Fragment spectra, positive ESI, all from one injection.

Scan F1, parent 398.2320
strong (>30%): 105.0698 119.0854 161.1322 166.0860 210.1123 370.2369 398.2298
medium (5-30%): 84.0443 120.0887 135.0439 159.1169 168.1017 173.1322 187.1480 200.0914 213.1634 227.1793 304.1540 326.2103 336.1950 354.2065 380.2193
Ion C24H32NO4+, likely [M+H]+ of C24H31NO4; structure open. Retention time: 343 s.
Peaks:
  84.0443 = C4H6NO+
  105.0698 = C8H9+
  119.0854 = C9H11+
  135.0439 = C8H7O2+
  159.1169 = C12H15+
  161.1322 = C12H17+
  166.0860 = C9H12NO2+
  168.1017 = C9H14NO2+
  173.1322 = C13H17+
  187.1480 = C14H19+
  200.0914 = C9H14NO4+ loss of C15H18
  210.1123 = C11H16NO3+ loss of C13H16O
  213.1634 = C16H21+ loss of C8H11NO4
  227.1793 = C17H23+ loss of C7H9NO4
  304.1540 = C17H22NO4+ loss of C7H10
  326.2103 = C21H28NO2+ loss of C3H4O2
  336.1950 = C22H26NO2+ loss of C2H6O2
  354.2065 = C22H28NO3+ loss of C2H4O
  370.2369 = C23H32NO3+ loss of CO
  398.2298 = C24H32NO4+ precursor
Possible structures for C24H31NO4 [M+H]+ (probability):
  Altercrasin E, CC=CC1C=C2C=CC3CC(C)CCC3C2(C)C(=O)C12C(=O)NC(C(C)O)C2=O: 0.10
  CC=CC=CC1C=CC2CC(C)C=CC2C1(C)C(O)=C1C(=O)NC(C(C)O)C1=O (in silico): 0.10
  something else: 0.80

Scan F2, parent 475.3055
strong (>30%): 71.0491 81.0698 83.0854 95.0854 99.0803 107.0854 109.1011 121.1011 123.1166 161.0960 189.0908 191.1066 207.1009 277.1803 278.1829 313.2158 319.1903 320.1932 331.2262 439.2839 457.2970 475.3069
Ion formula C28H43O6+; adduct and structure open. Likely class: Steroids and steroid derivatives. Retention time: 335 s.
Peaks:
  71.0491 = C4H7O+
  81.0698 = C6H9+
  83.0854 = C6H11+
  95.0854 = C7H11+
  99.0803 = C6H11O+
  107.0854 = C8H11+
  109.1011 = C8H13+
  121.1011 = C9H13+
  123.1166 = C9H15+
  161.0960 = C11H13O+
  189.0908 = C12H13O2+
  191.1066 = C12H15O2+
  207.1009 = C12H15O3+
  277.1803 = C17H25O3+ loss of C11H18O3
  313.2158 = C21H29O2+ loss of C7H14O4
  319.1903 = C19H27O4+ loss of C9H16O2
  331.2262 = C21H31O3+ loss of C7H12O3
  439.2839 = C28H39O4+ loss of 2 H2O
  475.3069 = C28H43O6+ precursor

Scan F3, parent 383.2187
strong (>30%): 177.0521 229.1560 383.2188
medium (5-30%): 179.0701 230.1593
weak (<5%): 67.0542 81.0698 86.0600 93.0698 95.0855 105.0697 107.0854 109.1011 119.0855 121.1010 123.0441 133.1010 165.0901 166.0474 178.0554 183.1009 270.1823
Ion C22H32NaO4+, likely [M+Na]+ of C22H32O4; structure open. Likely class: Prenol lipids. Retention time: 342 s.
Peaks:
  81.0698 = C6H9+
  107.0854 = C8H11+
  119.0855 = C9H11+
  123.0441 = C7H7O2+
  177.0521 = C8H10NaO3+
  179.0701 = C10H11O3+
  229.1560 = C14H22NaO+ loss of C8H10O3
  383.2188 = C22H32NaO4+ precursor

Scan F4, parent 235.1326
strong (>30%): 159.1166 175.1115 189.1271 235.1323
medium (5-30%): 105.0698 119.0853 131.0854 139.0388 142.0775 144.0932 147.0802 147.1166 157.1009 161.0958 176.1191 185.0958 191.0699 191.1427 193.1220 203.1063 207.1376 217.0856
Ion formula C14H19O3+; adduct and structure open. Likely class: Pyrans. Retention time: 334 s.
Peaks:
  105.0698 = C8H9+ loss of C6H10O3
  119.0853 = C9H11+ loss of C5H8O3
  131.0854 = C10H11+ loss of C4H8O3
  139.0388 = C7H7O3+ loss of C7H12
  142.0775 = C11H10+•
  144.0932 = C11H12+•
  147.0802 = C10H11O+ loss of C4H8O2
  147.1166 = C11H15+ loss of C3H4O3
  157.1009 = C12H13+ loss of C2H6O3
  159.1166 = C12H15+ loss of C2H4O3
  161.0958 = C11H13O+ loss of C3H6O2
  175.1115 = C12H15O+ loss of C2H4O2
  176.1191 = C12H16O+•
  185.0958 = C13H13O+ loss of CH6O2
  189.1271 = C13H17O+ loss of CH2O2
  191.0699 = C11H11O3+ loss of C3H8
  191.1427 = C13H19O+ loss of CO2
  193.1220 = C12H17O2+ loss of C2H2O
  203.1063 = C13H15O2+ loss of CH4O
  207.1376 = C13H19O2+ loss of CO
  235.1323 = C14H19O3+ precursor

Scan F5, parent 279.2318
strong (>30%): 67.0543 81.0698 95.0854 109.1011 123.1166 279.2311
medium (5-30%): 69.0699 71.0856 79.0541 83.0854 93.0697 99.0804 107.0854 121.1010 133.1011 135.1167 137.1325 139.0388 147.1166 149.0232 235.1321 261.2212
Ion formula C18H31O2+; adduct and structure open. Likely class: Fatty Acyls. Retention time: 349 s.
Peaks:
  67.0543 = C5H7+
  69.0699 = C5H9+
  71.0856 = C5H11+
  79.0541 = C6H7+
  81.0698 = C6H9+ loss of C12H22O2
  83.0854 = C6H11+ loss of C12H20O2
  93.0697 = C7H9+ loss of C11H22O2
  95.0854 = C7H11+ loss of C11H20O2
  99.0804 = C6H11O+ loss of C12H20O
  107.0854 = C8H11+ loss of C10H20O2
  109.1011 = C8H13+ loss of C10H18O2
  121.1010 = C9H13+ loss of C9H18O2
  123.1166 = C9H15+ loss of C9H16O2
  133.1011 = C10H13+ loss of C8H18O2
  135.1167 = C10H15+ loss of C8H16O2
  137.1325 = C10H17+ loss of C8H14O2
  147.1166 = C11H15+ loss of C7H16O2
  261.2212 = C18H29O+ loss of H2O
  279.2311 = C18H31O2+ precursor

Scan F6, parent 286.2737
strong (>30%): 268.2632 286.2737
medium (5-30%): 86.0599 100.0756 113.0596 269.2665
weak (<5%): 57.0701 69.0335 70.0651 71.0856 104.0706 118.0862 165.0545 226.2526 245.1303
Ion C17H36NO2+, likely [M+H]+ of C17H35NO2; structure open. Retention time: 344 s.
Peaks:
  86.0599 = C4H8NO+
  100.0756 = C5H10NO+ loss of C12H26O
  113.0596 = C6H9O2+ loss of C11H27N
  268.2632 = C17H34NO+ loss of H2O
  286.2737 = C17H36NO2+ precursor

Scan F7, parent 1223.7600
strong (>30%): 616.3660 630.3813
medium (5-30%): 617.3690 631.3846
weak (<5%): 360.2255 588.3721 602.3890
Not annotated. Retention time: 345 s.

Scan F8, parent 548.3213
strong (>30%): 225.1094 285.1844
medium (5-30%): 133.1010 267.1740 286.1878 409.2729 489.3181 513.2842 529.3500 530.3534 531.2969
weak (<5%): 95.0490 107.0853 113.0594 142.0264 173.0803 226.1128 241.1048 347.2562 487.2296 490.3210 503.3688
Unassigned. Retention time: 336 s.

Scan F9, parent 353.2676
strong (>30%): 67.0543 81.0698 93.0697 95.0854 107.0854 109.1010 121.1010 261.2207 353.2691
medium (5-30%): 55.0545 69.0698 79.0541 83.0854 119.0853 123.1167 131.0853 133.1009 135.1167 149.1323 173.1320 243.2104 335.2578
[M+H]+ of MG 18:3, C21H36O4. Retention time: 350 s.
Peaks:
  55.0545 = C4H7+
  67.0543 = C5H7+
  69.0698 = C5H9+
  79.0541 = C6H7+
  81.0698 = C6H9+
  83.0854 = C6H11+
  93.0697 = C7H9+
  95.0854 = C7H11+
  107.0854 = C8H11+
  109.1010 = C8H13+
  119.0853 = C9H11+
  121.1010 = C9H13+
  123.1167 = C9H15+
  131.0853 = C10H11+
  133.1009 = C10H13+
  135.1167 = C10H15+
  149.1323 = C11H17+
  173.1320 = C13H17+ loss of C8H20O4
  243.2104 = C18H27+ loss of C3H10O4
  261.2207 = C18H29O+ loss of C3H8O3
  335.2578 = C21H35O3+ loss of H2O
  353.2691 = C21H37O4+ precursor

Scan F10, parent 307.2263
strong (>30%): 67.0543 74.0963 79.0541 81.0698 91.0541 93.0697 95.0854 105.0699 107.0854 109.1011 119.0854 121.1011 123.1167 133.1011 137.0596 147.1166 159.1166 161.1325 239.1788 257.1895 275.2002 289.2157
Ion formula C19H31O3+; adduct and structure open. Retention time: 344 s.
Peaks:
  67.0543 = C5H7+
  79.0541 = C6H7+
  81.0698 = C6H9+
  91.0541 = C7H7+
  93.0697 = C7H9+
  95.0854 = C7H11+
  105.0699 = C8H9+
  107.0854 = C8H11+
  109.1011 = C8H13+ loss of C11H18O3
  119.0854 = C9H11+ loss of C10H20O3
  121.1011 = C9H13+ loss of C10H18O3
  123.1167 = C9H15+ loss of C10H16O3
  133.1011 = C10H13+ loss of C9H18O3
  137.0596 = C8H9O2+ loss of C11H22O
  147.1166 = C11H15+ loss of C8H16O3
  159.1166 = C12H15+ loss of C7H16O3
  161.1325 = C12H17+ loss of C7H14O3
  239.1788 = C18H23+ loss of CH8O3
  257.1895 = C18H25O+ loss of CH6O2
  275.2002 = C18H27O2+ loss of CH4O
  289.2157 = C19H29O2+ loss of H2O

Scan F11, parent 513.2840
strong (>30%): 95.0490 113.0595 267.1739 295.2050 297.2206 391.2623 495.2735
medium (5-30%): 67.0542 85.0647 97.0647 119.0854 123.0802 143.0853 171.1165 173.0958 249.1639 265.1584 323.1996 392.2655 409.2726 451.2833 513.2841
Ion formula C30H41O7+; adduct and structure open. Retention time: 344 s.
Peaks:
  67.0542 = C5H7+
  85.0647 = C5H9O+
  95.0490 = C6H7O+
  97.0647 = C6H9O+
  113.0595 = C6H9O2+
  119.0854 = C9H11+
  123.0802 = C8H11O+
  143.0853 = C11H11+
  171.1165 = C13H15+
  173.0958 = C12H13O+
  249.1639 = C19H21+
  265.1584 = C19H21O+
  267.1739 = C19H23O+
  295.2050 = C21H27O+
  297.2206 = C21H29O+
  323.1996 = C22H27O2+ loss of C8H14O5
  391.2623 = C27H35O2+ loss of C3H6O5
  409.2726 = C27H37O3+ loss of C3H4O4
  451.2833 = C29H39O4+ loss of CH2O3
  495.2735 = C30H39O6+ loss of H2O
  513.2841 = C30H41O7+ precursor

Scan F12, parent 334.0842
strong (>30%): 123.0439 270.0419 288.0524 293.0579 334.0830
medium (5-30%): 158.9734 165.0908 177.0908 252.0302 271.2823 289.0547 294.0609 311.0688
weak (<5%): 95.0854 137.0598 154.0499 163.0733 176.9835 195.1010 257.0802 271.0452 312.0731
No annotation. Retention time: 336 s.

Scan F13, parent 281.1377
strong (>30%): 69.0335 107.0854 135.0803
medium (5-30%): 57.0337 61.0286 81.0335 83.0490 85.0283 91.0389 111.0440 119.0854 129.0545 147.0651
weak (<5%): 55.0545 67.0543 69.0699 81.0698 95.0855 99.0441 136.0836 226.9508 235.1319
Ion formula C15H21O5+; adduct and structure open. Retention time: 346 s.
Peaks:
  57.0337 = C3H5O+
  61.0286 = C2H5O2+
  69.0335 = C4H5O+
  81.0335 = C5H5O+
  81.0698 = C6H9+
  83.0490 = C5H7O+ loss of C10H14O4
  85.0283 = C4H5O2+ loss of C11H16O3
  91.0389 = C3H7O3+ loss of C12H14O2
  107.0854 = C8H11+ loss of C7H10O5
  111.0440 = C6H7O2+ loss of C9H14O3
  119.0854 = C9H11+ loss of C6H10O5
  129.0545 = C6H9O3+ loss of C9H12O2
  135.0803 = C9H11O+ loss of C6H10O4
  147.0651 = C6H11O4+ loss of C9H10O
Possible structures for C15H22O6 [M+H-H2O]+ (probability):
  Cc1ccc(C2OC(CO)C(O)C(C(O)CO)O2)cc1C: 0.27
  Cc1ccc(C2OCC(O)C(C(O)C(O)CO)O2)cc1C: 0.09
  Cc1ccc(C2OCC(O)C(C(O)C(O)CO)O2)c(C)c1: 0.07
  something else: 0.57

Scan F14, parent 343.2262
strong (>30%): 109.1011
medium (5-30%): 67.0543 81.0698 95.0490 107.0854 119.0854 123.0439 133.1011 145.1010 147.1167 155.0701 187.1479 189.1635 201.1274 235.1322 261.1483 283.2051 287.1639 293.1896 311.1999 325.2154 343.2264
Ion formula C22H31O3+; adduct and structure open. Likely class: Prenol lipids. Retention time: 341 s.
Peaks:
  67.0543 = C5H7+
  81.0698 = C6H9+
  95.0490 = C6H7O+
  107.0854 = C8H11+
  109.1011 = C8H13+
  119.0854 = C9H11+
  123.0439 = C7H7O2+
  133.1011 = C10H13+
  145.1010 = C11H13+ loss of C11H18O3
  147.1167 = C11H15+ loss of C11H16O3
  155.0701 = C8H11O3+ loss of C14H20
  187.1479 = C14H19+ loss of C8H12O3
  189.1635 = C14H21+ loss of C8H10O3
  201.1274 = C14H17O+ loss of C8H14O2
  235.1322 = C14H19O3+ loss of C8H12
  261.1483 = C16H21O3+ loss of C6H10
  283.2051 = C20H27O+ loss of C2H4O2
  287.1639 = C18H23O3+ loss of C4H8
  293.1896 = C21H25O+ loss of CH6O2
  311.1999 = C21H27O2+ loss of CH4O
  325.2154 = C22H29O2+ loss of H2O
  343.2264 = C22H31O3+ precursor

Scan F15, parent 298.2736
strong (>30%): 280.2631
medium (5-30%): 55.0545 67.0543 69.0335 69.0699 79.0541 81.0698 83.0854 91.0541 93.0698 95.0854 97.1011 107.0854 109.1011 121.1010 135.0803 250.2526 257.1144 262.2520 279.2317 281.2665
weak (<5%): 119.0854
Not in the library, but it fragments like SPB 17:1;O2 offset by +12.0000 = +C. That gives C18H35NO2 ([M+H]+). The scaffold is a hypothesis. Retention time: 350 s.
Peaks:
  55.0545 = C4H7+
  67.0543 = C5H7+
  69.0335 = C4H5O+
  69.0699 = C5H9+
  79.0541 = C6H7+
  81.0698 = C6H9+
  83.0854 = C6H11+
  91.0541 = C7H7+
  93.0698 = C7H9+
  95.0854 = C7H11+
  97.1011 = C7H13+
  107.0854 = C8H11+ loss of C10H25NO2
  109.1011 = C8H13+ loss of C10H23NO2
  119.0854 = C9H11+ loss of C9H25NO2
  121.1010 = C9H13+ loss of C9H23NO2
  250.2526 = C17H32N+ loss of CH4O2
  262.2520 = C18H32N+ loss of 2 H2O
  280.2631 = C18H34NO+ loss of H2O

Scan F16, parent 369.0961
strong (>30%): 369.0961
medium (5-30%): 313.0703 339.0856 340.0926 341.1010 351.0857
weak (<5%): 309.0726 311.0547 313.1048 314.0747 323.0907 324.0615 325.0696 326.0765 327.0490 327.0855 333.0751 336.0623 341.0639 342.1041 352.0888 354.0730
Ion C20H17O7+, likely [M+H]+ of C20H16O7; structure open. Likely class: Anthracenes. Retention time: 348 s.
Peaks:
  311.0547 = C17H11O6+ loss of C3H6O
  313.0703 = C17H13O6+ loss of C3H4O
  323.0907 = C19H15O5+ loss of CH2O2
  325.0696 = C18H13O6+ loss of C2H4O
  327.0490 = C17H11O7+ loss of C3H6
  339.0856 = C19H15O6+ loss of CH2O
  340.0926 = C19H16O6+•
  341.0639 = C18H13O7+ loss of C2H4
  341.1010 = C19H17O6+ loss of CO
  351.0857 = C20H15O6+ loss of H2O
  369.0961 = C20H17O7+ precursor
Possible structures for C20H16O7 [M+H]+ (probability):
  COc1cc(O)c2c(c1)C(=O)c1cc(OC)c3c(c1C2=O)OC1OCCC31: 0.07
  6,8-O-Dimethylversicolorin B, COc1cc(OC)c2c(c1)C(=O)c1cc3c(c(O)c1C2=O)C1CCOC1O3: 0.04
  Aversin, COc1cc(O)c2c(c1)C(=O)c1cc3c(c(OC)c1C2=O)C1CCOC1O3: 0.03
  something else: 0.86

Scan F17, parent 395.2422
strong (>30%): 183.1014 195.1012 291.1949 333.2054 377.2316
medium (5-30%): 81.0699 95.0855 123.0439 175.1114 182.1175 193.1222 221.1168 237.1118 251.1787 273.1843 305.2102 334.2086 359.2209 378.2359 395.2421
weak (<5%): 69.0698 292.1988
Tentative composition C22H35O6+. Retention time: 350 s.
Peaks:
  69.0698 = C5H9+
  81.0699 = C6H9+
  95.0855 = C7H11+
  123.0439 = C7H7O2+
  175.1114 = C12H15O+
  183.1014 = C10H15O3+
  193.1222 = C12H17O2+
  195.1012 = C11H15O3+
  221.1168 = C13H17O3+ loss of C9H18O3
  237.1118 = C13H17O4+ loss of C9H18O2
  251.1787 = C19H23+ loss of C3H12O6
  273.1843 = C18H25O2+ loss of C4H10O4
  291.1949 = C18H27O3+ loss of C4H8O3
  305.2102 = C19H29O3+ loss of C3H6O3
  333.2054 = C20H29O4+ loss of C2H6O2
  359.2209 = C22H31O4+ loss of 2 H2O
  377.2316 = C22H33O5+ loss of H2O
  395.2421 = C22H35O6+ precursor

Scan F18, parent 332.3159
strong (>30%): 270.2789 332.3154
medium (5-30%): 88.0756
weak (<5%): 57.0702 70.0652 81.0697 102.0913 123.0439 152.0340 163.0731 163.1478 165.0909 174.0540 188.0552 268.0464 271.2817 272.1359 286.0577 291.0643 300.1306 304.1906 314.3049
Ion formula C19H42NO3+; adduct and structure open. Retention time: 338 s.
Peaks:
  163.1478 = C12H19+ loss of C7H23NO3
  270.2789 = C17H36NO+ loss of C2H6O2
  314.3049 = C19H40NO2+ loss of H2O
  332.3154 = C19H42NO3+ precursor

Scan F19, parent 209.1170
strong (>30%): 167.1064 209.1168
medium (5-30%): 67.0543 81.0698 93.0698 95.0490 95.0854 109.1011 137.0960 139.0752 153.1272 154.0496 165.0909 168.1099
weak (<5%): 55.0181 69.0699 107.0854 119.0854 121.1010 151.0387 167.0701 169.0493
Ion formula C12H17O3+; adduct and structure open. Retention time: 334 s.
Peaks:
  67.0543 = C5H7+ loss of C7H10O3
  69.0699 = C5H9+ loss of C7H8O3
  81.0698 = C6H9+ loss of C6H8O3
  93.0698 = C7H9+ loss of C5H8O3
  95.0490 = C6H7O+ loss of C6H10O2
  95.0854 = C7H11+ loss of C5H6O3
  109.1011 = C8H13+ loss of C4H4O3
  137.0960 = C9H13O+ loss of C3H4O2
  139.0752 = C8H11O2+ loss of C4H6O
  151.0387 = C8H7O3+ loss of C4H10
  153.1272 = C10H17O+ loss of C2O2
  165.0909 = C10H13O2+ loss of C2H4O
  167.1064 = C10H15O2+ loss of C2H2O
  209.1168 = C12H17O3+ precursor

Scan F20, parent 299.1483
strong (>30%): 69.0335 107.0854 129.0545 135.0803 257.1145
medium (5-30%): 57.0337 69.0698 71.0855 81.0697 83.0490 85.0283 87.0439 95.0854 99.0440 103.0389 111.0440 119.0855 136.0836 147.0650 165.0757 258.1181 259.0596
Ion C15H23O6+, likely [M+H]+ of C15H22O6; structure open. Retention time: 347 s.
Peaks:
  57.0337 = C3H5O+
  69.0335 = C4H5O+
  69.0698 = C5H9+
  71.0855 = C5H11+
  81.0697 = C6H9+
  83.0490 = C5H7O+
  85.0283 = C4H5O2+
  87.0439 = C4H7O2+
  95.0854 = C7H11+
  99.0440 = C5H7O2+
  103.0389 = C4H7O3+ loss of C11H16O3
  107.0854 = C8H11+ loss of C7H12O6
  111.0440 = C6H7O2+ loss of C9H16O4
  119.0855 = C9H11+ loss of C6H12O6
  129.0545 = C6H9O3+ loss of C9H14O3
  135.0803 = C9H11O+ loss of C6H12O5
  147.0650 = C6H11O4+ loss of C9H12O2
  165.0757 = C6H13O5+ loss of C9H10O
Possible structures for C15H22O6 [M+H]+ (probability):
  Cc1ccc(C2OCC(O)C(C(O)C(O)CO)O2)cc1C: 0.14
  Cc1ccc(C2OC(CO)C(O)C(C(O)CO)O2)cc1C: 0.11
  Cc1ccc(C2OCC(O)C(C(O)C(O)CO)O2)c(C)c1: 0.05
  something else: 0.70

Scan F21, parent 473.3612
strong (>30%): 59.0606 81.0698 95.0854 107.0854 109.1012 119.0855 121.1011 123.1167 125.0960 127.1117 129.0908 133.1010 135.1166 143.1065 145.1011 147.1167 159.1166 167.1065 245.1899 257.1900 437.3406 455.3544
Ion formula C30H49O4+; adduct and structure open. Retention time: 349 s.
Peaks:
  81.0698 = C6H9+
  95.0854 = C7H11+
  107.0854 = C8H11+
  109.1012 = C8H13+
  119.0855 = C9H11+
  121.1011 = C9H13+
  123.1167 = C9H15+
  125.0960 = C8H13O+
  127.1117 = C8H15O+
  129.0908 = C7H13O2+
  133.1010 = C10H13+
  135.1166 = C10H15+
  143.1065 = C8H15O2+
  145.1011 = C11H13+
  147.1167 = C11H15+
  159.1166 = C12H15+
  167.1065 = C10H15O2+
  245.1899 = C17H25O+
  257.1900 = C18H25O+
  437.3406 = C30H45O2+ loss of 2 H2O

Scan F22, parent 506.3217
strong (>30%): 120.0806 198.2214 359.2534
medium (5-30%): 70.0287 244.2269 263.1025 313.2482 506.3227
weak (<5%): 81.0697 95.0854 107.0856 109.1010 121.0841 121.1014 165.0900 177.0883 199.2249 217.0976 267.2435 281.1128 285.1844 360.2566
Ion C27H44N3O6+, likely [M+H]+ of C27H43N3O6; structure open. Retention time: 341 s.
Peaks:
  70.0287 = C3H4NO+
  120.0806 = C8H10N+
  198.2214 = C13H28N+
  244.2269 = C14H30NO2+
  263.1025 = C13H15N2O4+
  313.2482 = C17H33N2O3+ loss of C10H11NO3
  359.2534 = C18H35N2O5+ loss of C9H9NO
  506.3227 = C27H44N3O6+ precursor

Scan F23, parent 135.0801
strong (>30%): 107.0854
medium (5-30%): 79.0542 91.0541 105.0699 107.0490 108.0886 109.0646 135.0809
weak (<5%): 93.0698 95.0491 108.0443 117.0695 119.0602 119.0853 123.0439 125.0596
Ion formula C9H11O+; adduct and structure open. Likely class: Benzene and substituted derivatives. May be an in-source fragment of F20. Retention time: 344 s.
Peaks:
  79.0542 = C6H7+ loss of C3H4O
  91.0541 = C7H7+ loss of C2H4O
  105.0699 = C8H9+ loss of CH2O
  107.0490 = C7H7O+ loss of C2H4
  107.0854 = C8H11+ loss of CO
  109.0646 = C7H9O+ loss of C2H2
  135.0809 = C9H11O+ precursor

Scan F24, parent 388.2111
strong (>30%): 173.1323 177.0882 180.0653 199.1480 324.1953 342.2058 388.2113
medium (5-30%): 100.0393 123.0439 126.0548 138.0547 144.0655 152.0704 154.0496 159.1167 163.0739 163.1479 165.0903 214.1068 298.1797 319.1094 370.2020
Ion C22H30NO5+, likely [M+H]+ of C22H29NO5; structure open. Retention time: 342 s.
Peaks:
  100.0393 = C4H6NO2+
  123.0439 = C7H7O2+
  126.0548 = C6H8NO2+
  138.0547 = C7H8NO2+
  144.0655 = C6H10NO3+
  152.0704 = C8H10NO2+
  154.0496 = C7H8NO3+
  159.1167 = C12H15+
  163.1479 = C12H19+
  165.0903 = C10H13O2+
  173.1323 = C13H17+
  180.0653 = C9H10NO3+
  199.1480 = C15H19+ loss of C7H11NO5
  214.1068 = C10H16NO4+ loss of C12H14O
  298.1797 = C19H24NO2+ loss of C3H6O3
  324.1953 = C21H26NO2+ loss of CH2O2 + H2O
  342.2058 = C21H28NO3+ loss of CH2O2
  370.2020 = C22H28NO4+ loss of H2O
  388.2113 = C22H30NO5+ precursor

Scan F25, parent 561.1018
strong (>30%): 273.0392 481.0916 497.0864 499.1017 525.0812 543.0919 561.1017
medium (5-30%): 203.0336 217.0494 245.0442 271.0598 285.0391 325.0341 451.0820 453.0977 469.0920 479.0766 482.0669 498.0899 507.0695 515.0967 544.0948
Ion formula C29H21O12+; adduct and structure open. Retention time: 338 s.
Peaks:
  203.0336 = C11H7O4+
  217.0494 = C12H9O4+
  245.0442 = C13H9O5+
  271.0598 = C15H11O5+
  273.0392 = C14H9O6+
  285.0391 = C15H9O6+
  325.0341 = C17H9O7+
  451.0820 = C27H15O7+ loss of C2H6O5
  453.0977 = C27H17O7+ loss of C2H4O5
  469.0920 = C27H17O8+ loss of C2H4O4
  479.0766 = C28H15O8+ loss of CH6O4
  481.0916 = C28H17O8+ loss of CH4O4
  497.0864 = C28H17O9+ loss of CH2O2 + H2O
  499.1017 = C28H19O9+ loss of CH2O3
  507.0695 = C29H15O9+ loss of 3 H2O
  515.0967 = C28H19O10+ loss of CH2O2
  525.0812 = C29H17O10+ loss of 2 H2O
  543.0919 = C29H19O11+ loss of H2O
  561.1017 = C29H21O12+ precursor

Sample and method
Sample origin: Alternaria
Mass spectrometer: Q Exactive
Method: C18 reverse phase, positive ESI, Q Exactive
Time: 3 weeks
Material: fungal culture extract
Extract: ethyl acetate
Dataset: Chemical and Genetic Fungal Diversity
Repository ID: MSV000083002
